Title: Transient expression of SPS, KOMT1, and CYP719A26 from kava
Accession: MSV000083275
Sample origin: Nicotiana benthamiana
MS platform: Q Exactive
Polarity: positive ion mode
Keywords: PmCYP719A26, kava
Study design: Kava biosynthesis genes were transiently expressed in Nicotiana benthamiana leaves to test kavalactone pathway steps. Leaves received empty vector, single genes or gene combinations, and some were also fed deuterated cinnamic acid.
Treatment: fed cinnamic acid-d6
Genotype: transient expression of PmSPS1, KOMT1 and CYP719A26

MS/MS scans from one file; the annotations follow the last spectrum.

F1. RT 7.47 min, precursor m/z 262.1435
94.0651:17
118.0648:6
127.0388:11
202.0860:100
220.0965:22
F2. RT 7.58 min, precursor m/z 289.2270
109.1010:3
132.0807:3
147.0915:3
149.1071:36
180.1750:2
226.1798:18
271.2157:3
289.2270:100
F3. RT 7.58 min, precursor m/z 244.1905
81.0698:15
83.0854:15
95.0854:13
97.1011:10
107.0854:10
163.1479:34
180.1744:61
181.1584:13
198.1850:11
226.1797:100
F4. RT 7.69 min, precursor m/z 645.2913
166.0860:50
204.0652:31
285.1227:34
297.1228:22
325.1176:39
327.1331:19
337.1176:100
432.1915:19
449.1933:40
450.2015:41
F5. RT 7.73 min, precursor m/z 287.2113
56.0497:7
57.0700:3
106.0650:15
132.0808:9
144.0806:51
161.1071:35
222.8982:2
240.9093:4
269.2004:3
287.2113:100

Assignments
F1 (262.1435): Ion C15H20NO3+, likely [M+H]+ of C15H19NO3; structure open.
Peak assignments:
- 220.0965 C12H14NO3+
- 202.0860 C12H12NO2+
- 127.0388 C6H7O3+
- 118.0648 C8H8N+
- 94.0651 C6H8N+
F2 (289.2270): Ion C18H29N2O+, likely [M+H]+ of C18H28N2O; structure open.
Possible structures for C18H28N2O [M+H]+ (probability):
- CC(C)CCCCCC(=O)N1CCCC1c1cccnc1 (in silico): 0.11
- CCCCCCCCC(=O)N1CCCC1c1cccnc1 (in silico): 0.05
- other: 0.84
Peak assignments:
- 289.2270 C18H29N2O+ precursor
- 271.2157 C18H27N2+
- 180.1750 C12H22N+
- 149.1071 C9H13N2+
- 147.0915 C9H11N2+
- 132.0807 C9H10N+
- 109.1010 C8H13+
F3 (244.1905): Ion C13H26NO3+, likely [M+H]+ of C13H25NO3; structure open. Class: Fatty Acyls.
Possible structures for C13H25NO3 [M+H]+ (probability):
- 13-amino-13-oxotridecanoic acid, NC(=O)CCCCCCCCCCCC(=O)O (in silico): 0.21
- other: 0.79
Peak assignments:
- 226.1797 C13H24NO2+
- 198.1850 C12H24NO+
- 181.1584 C12H21O+
- 180.1744 C12H22N+
- 163.1479 C12H19+
- 107.0854 C8H11+
- 97.1011 C7H13+
- 95.0854 C7H11+
- 83.0854 C6H11+
- 81.0698 C6H9+
F4 (645.2913): Ion C35H41N4O8+, likely [M+H]+ of C35H40N4O8; structure open. Class: Tetrapyrroles and derivatives.
Possible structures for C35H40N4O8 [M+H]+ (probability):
- C=CC1=C(C)C(Cc2[nH]c(C3c4[nH]c(Cc5[nH]c(C=O)c(C)c5CCO)c(C)c4C(=O)C3C(=O)OC)c(CCC(=O)O)c2C)NC1=O: 0.48
- other: 0.52
Peak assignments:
- 450.2015 C25H28N3O5+
- 449.1933 C25H27N3O5+•
- 432.1915 C25H26N3O4+
- 337.1176 C19H17N2O4+
- 327.1331 C18H19N2O4+
- 325.1176 C18H17N2O4+
- 297.1228 C17H17N2O3+
- 285.1227 C16H17N2O3+
- 204.0652 C11H10NO3+
- 166.0860 C9H12NO2+
F5 (287.2113): Ion C18H27N2O+, likely [M+H]+ of C18H26N2O; structure open. Class: Pyridines and derivatives.
Possible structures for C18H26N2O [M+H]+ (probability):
- CCCCCCCC(=O)N1CC=CCC1c1cccnc1: 0.48
- other: 0.52
Peak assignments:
- 287.2113 C18H27N2O+ precursor
- 269.2004 C18H25N2+
- 161.1071 C10H13N2+
- 144.0806 C10H10N+
- 132.0808 C9H10N+
- 106.0650 C7H8N+
- 57.0700 C4H9+
- 56.0497 C3H6N+
